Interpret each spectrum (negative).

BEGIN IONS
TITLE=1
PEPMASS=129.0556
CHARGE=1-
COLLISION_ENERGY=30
85.0295 18 C4H5O2- loss of C2H4O
67.0190 50 C4H3O- loss of C2H6O2
57.0346 100 C3H5O- loss of C3H4O2
55.0190 12 C3H3O- loss of C3H6O2
END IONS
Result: Composition C6H9O3-; not identified further. Estimated probability 1.00. RT = 2.5 min

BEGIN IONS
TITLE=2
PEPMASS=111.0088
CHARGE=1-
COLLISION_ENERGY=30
111.0094 35 C5H3O3- precursor
83.0139 100 C4H3O2- loss of CO
55.0190 28 C3H3O- loss of C2O2
50.9376 14
END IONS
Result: Likely formula C5H4O3 ([M-H]-, ion C5H3O3-). Estimated probability 0.94. RT = 2.5 min.
Ranked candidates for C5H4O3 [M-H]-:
3-hydroxy-2H-pyran-2-one, O=c1occcc1O: 0.35
3-Hydroxy-4H-pyran-4-one, O=c1ccocc1O: 0.07
4-hydroxyfuran-3-carbaldehyde, O=Cc1cocc1O: 0.06
5-hydroxyfuran-2-carbaldehyde, O=Cc1ccc(O)o1: 0.05
not listed: 0.47

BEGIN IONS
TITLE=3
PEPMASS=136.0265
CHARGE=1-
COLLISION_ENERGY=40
136.0266 100 C4H2N5O- precursor
109.0155 20
100.9263 17
99.9257 18
93.0208 55
66.0099 16
65.0145 9 C3HN2- loss of CHN3O
61.9884 20
END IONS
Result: Composition C4H2N5O-; not identified further. Estimated probability 1.00. RT = 2.5 min

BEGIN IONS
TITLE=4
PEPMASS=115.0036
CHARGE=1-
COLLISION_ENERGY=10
104.9921 28
71.0137 48 C3H3O2- loss of CO2
59.0138 100 C2H3O2- loss of C2O2
END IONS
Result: Likely formula C4H4O4 ([M-H]-, ion C4H3O4-). Estimated probability 0.94. RT = 2.6 min.
Ranked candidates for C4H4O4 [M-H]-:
3-hydroxyoxolane-2,4-dione, O=C1COC(=O)C1O: 0.11
2-formyloxirane-2-carboxylic acid, O=CC1(C(=O)O)CO1: 0.09
Formylpyruvate, O=CCC(=O)C(=O)O: 0.09
4-hydroxyoxolane-2,3-dione, O=C1OCC(O)C1=O (in silico): 0.07
Fumaric acid, O=C(O)C=CC(=O)O: 0.06
not listed: 0.58

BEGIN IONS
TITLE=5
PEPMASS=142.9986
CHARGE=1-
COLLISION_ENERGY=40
142.9987 100 C5H3O5- precursor
140.9829 5
124.9881 23
112.9880 12 C4HO4- loss of CH2O
96.9933 9 C4HO3- loss of CH2O2
87.0090 6 C3H3O3- loss of C2O2
80.9981 4 C4HO2- loss of CH2O3
71.0139 24 C3H3O2- loss of C2O3
59.0139 9 C2H3O2- loss of C3O3
53.0035 13 C3HO- loss of C2H2O4
END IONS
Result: Composition C5H3O5-; not identified further. Estimated probability 1.00. RT = 2.7 min

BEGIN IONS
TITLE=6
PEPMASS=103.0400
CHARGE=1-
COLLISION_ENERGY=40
103.0401 33 C4H7O3- precursor
73.0295 100 C3H5O2- loss of CH2O
59.0139 10 C2H3O2- loss of C2H4O
END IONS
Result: Composition C4H7O3-; not identified further. Estimated probability 1.00. RT = 2.8 min

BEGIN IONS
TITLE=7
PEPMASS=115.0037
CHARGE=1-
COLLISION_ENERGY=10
115.0039 100 C4H3O4- precursor
105.0200 15
99.9259 25
82.0065 16
71.0137 56 C3H3O2- loss of CO2
END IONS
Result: Likely formula C4H4O4 ([M-H]-, ion C4H3O4-). Estimated probability 0.98. RT = 3.0 min.
Ranked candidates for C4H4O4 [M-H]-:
Fumaric acid, O=C(O)C=CC(=O)O: 0.43
2-methyl-3-oxooxirane-2-carboxylic acid, CC1(C(=O)O)OC1=O: 0.06
3-hydroxy-4-oxobut-2-enoic acid, O=CC(O)=CC(=O)O: 0.05
not listed: 0.46

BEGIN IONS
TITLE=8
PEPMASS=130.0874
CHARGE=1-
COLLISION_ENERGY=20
130.0873 100 C6H12NO2- precursor
128.1306 1
119.9787 1
88.0404 3 C3H6NO2- loss of C3H6
58.0378 2
57.0348 2 C3H5O- loss of C3H7NO
END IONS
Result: Composition C6H12NO2-; not identified further. Estimated probability 0.98. RT = 3.2 min

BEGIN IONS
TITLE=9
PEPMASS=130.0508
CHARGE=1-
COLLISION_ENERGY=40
88.0406 100 C3H6NO2- loss of C2H2O
77.9305 31
74.0248 45 C2H4NO2- loss of C3H4O
END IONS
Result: Composition C5H8NO3-; not identified further. Estimated probability 0.96. RT = 3.3 min

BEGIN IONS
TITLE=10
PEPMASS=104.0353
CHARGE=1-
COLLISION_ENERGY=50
79.0540 25
74.0250 100 C2H4NO2- loss of CH2O
74.0195 23
68.9049 25
END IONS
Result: Likely formula C3H7NO3 ([M-H]-, ion C3H6NO3-). Estimated probability 0.97. RT = 3.3 min.
Ranked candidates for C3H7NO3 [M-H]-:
SERINE, NC(CO)C(=O)O: 0.37
not listed: 0.63

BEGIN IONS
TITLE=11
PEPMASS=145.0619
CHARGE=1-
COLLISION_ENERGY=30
145.0625 43 C5H9N2O3- precursor
115.0035 67
101.0724 24 C4H9N2O- loss of CO2
101.0610 57
87.0089 31 C3H3O3- loss of C2H6N2
83.0503 55
74.0247 45 C2H4NO2- loss of C3H5NO
71.0139 100 C3H3O2- loss of C2H6N2O
66.0099 65
59.0140 48 C2H3O2- loss of C3H6N2O
END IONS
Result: Likely formula C5H10N2O3 ([M-H]-, ion C5H9N2O3-). Likely class: Carboxylic acids and derivatives. Estimated probability 0.97. RT = 3.3 min.
Ranked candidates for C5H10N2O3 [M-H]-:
Ala-gly, CC(N)C(=O)NCC(=O)O: 0.18
Glutamine, NC(=O)CCC(N)C(=O)O: 0.08
not listed: 0.74

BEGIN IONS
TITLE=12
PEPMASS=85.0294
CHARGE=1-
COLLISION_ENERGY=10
85.0295 100 C4H5O2- precursor
57.9936 14
57.0346 77 C3H5O- loss of CO
55.0190 37 C3H3O- loss of CH2O
END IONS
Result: Likely formula C4H6O2 ([M-H]-, ion C4H5O2-). Estimated probability 0.99. RT = 3.4 min.
Ranked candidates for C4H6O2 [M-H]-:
Methacrylic acid, C=C(C)C(=O)O: 0.33
Crotonic acid, CC=CC(=O)O: 0.14
not listed: 0.53

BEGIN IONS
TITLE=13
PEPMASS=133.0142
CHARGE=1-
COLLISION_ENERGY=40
133.0147 57 C4H5O5- precursor
115.0037 100 C4H3O4- loss of H2O
97.9313 33
89.0240 5 C3H5O3- loss of CO2
72.9932 17 C2HO3- loss of C2H4O2
71.0139 57 C3H3O2- loss of CH2O3
66.0098 5
END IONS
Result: Composition C4H5O5-; not identified further. Estimated probability 1.00. RT = 3.4 min

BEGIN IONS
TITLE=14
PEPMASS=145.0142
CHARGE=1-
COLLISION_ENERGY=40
145.0141 60 C5H5O5- precursor
115.0036 49 C4H3O4- loss of CH2O
101.0611 13
87.0087 39 C3H3O3- loss of C2H2O2
83.0503 16
71.0502 15
71.0139 100 C3H3O2- loss of C2H2O3
66.0098 45
59.0139 25 C2H3O2- loss of C3H2O3
55.0190 14 C3H3O- loss of C2H2O4
END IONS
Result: Composition C5H5O5-; not identified further. Estimated probability 1.00. RT = 3.4 min

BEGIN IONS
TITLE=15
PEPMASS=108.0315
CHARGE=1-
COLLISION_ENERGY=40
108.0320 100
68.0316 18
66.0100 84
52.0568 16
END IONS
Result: Likely formula C3H3N5 ([M-H]-, ion C3H2N5-). Estimated probability 0.92. RT = 3.5 min

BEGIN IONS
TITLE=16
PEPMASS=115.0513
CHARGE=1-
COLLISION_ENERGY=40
115.0511 100 C4H7N2O2- precursor
87.0563 61 C3H7N2O- loss of CO
86.8688 10
83.0253 33 C3H3N2O- loss of CH4O
74.0248 12 C2H4NO2- loss of C2H3N
70.0302 16 C3H4NO- loss of CH3NO
59.0140 27 C2H3O2- loss of C2H4N2
58.0301 40 C2H4NO- loss of C2H3NO
END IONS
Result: Likely formula C4H8N2O2 ([M-H]-, ion C4H7N2O2-). Estimated probability 0.94. RT = 3.6 min

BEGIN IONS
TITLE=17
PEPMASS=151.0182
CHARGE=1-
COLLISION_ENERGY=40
151.0183 100 C3H7N2O3S- precursor
106.9810 18 C2H3O3S- loss of CH4N2
80.9653 13 HO3S- loss of C3H6N2
79.9573 69
END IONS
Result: Likely formula C3H8N2O3S ([M-H]-, ion C3H7N2O3S-). Estimated probability 0.99. RT = 3.6 min.
Ranked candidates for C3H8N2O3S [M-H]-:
NC=NCCS(=O)(=O)O (in silico): 0.11
C=NNCCS(=O)(=O)O (in silico): 0.10
not listed: 0.79

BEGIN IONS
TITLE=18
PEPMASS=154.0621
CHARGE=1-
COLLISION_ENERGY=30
154.0627 100 C6H8N3O2- precursor
137.0365 25 C6H5N2O2- loss of NH3
97.0293 28 C5H5O2- loss of CH3N3
93.0459 27 C5H5N2- loss of CH3NO2
END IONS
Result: Composition C6H8N3O2-; not identified further. Estimated probability 1.00. RT = 3.7 min

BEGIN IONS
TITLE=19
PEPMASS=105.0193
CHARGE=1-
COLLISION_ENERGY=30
105.0194 100 C3H5O4- precursor
75.0088 32 C2H3O3- loss of CH2O
72.9933 4 C2HO3- loss of CH4O
59.0139 13 C2H3O2- loss of CH2O2
END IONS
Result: Composition C3H5O4-; not identified further. Estimated probability 1.00. RT = 3.7 min

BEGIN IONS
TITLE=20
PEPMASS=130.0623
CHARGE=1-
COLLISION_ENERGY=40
128.0355 64
112.0411 6
88.0404 100 C3H6NO2- loss of CH2N2
84.0456 15
71.0141 10 C3H3O2- loss of CH5N3
68.0507 16
58.0379 5
END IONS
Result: Likely formula C4H9N3O2 ([M-H]-, ion C4H8N3O2-). Estimated probability 0.99. RT = 3.8 min.
Ranked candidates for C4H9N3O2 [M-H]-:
Creatine, CN(CC(=O)O)C(=N)N: 0.30
2-carbamimidamidopropanoic acid, CC(NC(=N)N)C(=O)O: 0.08
not listed: 0.62

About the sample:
Acquired on: Thermo Orbitrap Exploris 120
Run details: run type: pooled QC; chromatography: HILIC; Premier ZHILIC column (2.1 × 100 mm, 1.7 μm); material: Colon
Dataset: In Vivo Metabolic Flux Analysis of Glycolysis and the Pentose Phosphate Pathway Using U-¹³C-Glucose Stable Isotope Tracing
